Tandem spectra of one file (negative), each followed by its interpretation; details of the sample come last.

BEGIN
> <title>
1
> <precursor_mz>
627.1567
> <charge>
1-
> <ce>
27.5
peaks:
95.0504   3, 97.0297   7 [C5H5O2-], 109.0297   5 [C6H5O2-], 121.0298   4, 137.0246   17 [C7H5O3-], 139.0404   13 [C7H7O3-], 153.0196   13 [C7H5O4-], 165.0196   100 [C8H5O4-], 166.0230   5, 183.0302   25 [C8H7O5-]
191.0565   29 [C7H11O6-], 301.0355   40 [C15H9O7-], 302.0385   4, 319.0461   11 [C15H11O8-]
END
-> Ion C27H31O17-, likely [M-H]- of C27H32O17; structure open. (p = 0.97).

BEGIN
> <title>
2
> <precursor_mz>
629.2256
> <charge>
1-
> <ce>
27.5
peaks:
150.0325   50 [C8H6O3-•], 151.0039   18, 165.0558   46 [C9H9O3-], 166.0273   32 [C8H6O4-•], 181.0508   51 [C9H9O4-], 195.0663   17 [C10H11O4-], 203.0350   25 [C11H7O4-], 218.0585   18 [C12H10O4-•], 233.0819   27 [C13H13O4-], 236.0688   16 [C12H12O5-•]
251.0924   56 [C13H15O5-], 420.0699   25 [C19H16O11-•], 433.1499   20 [C22H25O9- (C10H12O4 lost)], 629.2232   100 [C32H37O13- (precursor)]
END
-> The ion is C32H37O13-. (p = 0.99).

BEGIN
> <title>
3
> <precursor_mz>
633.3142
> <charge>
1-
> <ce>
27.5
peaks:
57.0345   6 [C3H5O-], 59.0139   7 [C2H3O2-], 61.9883   12, 71.0138   7 [C3H3O2-], 97.0660   13 [C6H9O-], 123.0818   7 [C8H11O-], 125.0974   96 [C8H13O-], 187.0977   61 [C9H15O4-], 209.1184   51 [C12H17O3-], 227.1295   6 [C12H19O4-]
405.1767   5 [C18H29O10-], 423.1875   13 [C18H31O11-], 615.3032   7 [C30H47O13- (H2O lost)], 633.3139   100 [C30H49O14- (precursor)]
END
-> The ion is C30H49O14-. (p = 0.98).

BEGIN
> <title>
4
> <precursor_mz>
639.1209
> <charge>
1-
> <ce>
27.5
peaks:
71.0138   7 [C3H3O2-], 107.0141   11, 113.0246   5 [C5H5O3-], 121.0297   8 [C7H5O2-], 151.0039   44, 178.9988   20, 191.0563   16 [C7H11O6-], 300.0276   9, 301.0354   100 [C15H9O7-], 302.0391   9
367.1035   6 [C17H19O9-], 463.0880   18 [C21H19O12- (C6H8O6 lost)], 477.0663   24 [C21H17O13- (C6H10O5 lost)], 639.1215   18 [C27H27O18- (precursor)]
END
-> Ion C27H27O18-, likely [M-H]- of C27H28O18; structure open. (p = 0.97).
Chance of each structure for C27H28O18 [M-H]-: O=C(O)C1OC(Oc2cc(-c3oc4cc(OC5OC(CO)C(O)C(O)C5O)cc(O)c4c(=O)c3O)ccc2O)C(O)C(O)C1O 13% | not listed 87%

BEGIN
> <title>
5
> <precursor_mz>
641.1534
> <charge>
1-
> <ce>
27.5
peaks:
85.0296   11 [C4H5O2-], 109.0296   11 [C6H5O2-], 125.0247   9 [C6H5O3-], 161.0246   6 [C9H5O3-], 175.0404   7 [C10H7O3-], 177.0195   7 [C9H5O4-], 191.0562   100 [C7H11O6-], 284.0328   7, 297.0406   12 [C16H9O6-], 407.0768   10 [C22H15O8-]
423.1087   26 [C23H19O8-], 449.0875   75 [C24H17O9- (C7H12O6 lost)], 450.0912   10, 641.1501   10 [C31H29O15- (precursor)]
END
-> The ion is C31H29O15-. (p = 1.00).

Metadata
Species named by the depositors: Hypericum longistylum
Acquired on: Q Exactive
Study: Reference metabolome of Hypericum longistylum, several tissues, redundant spectra removed
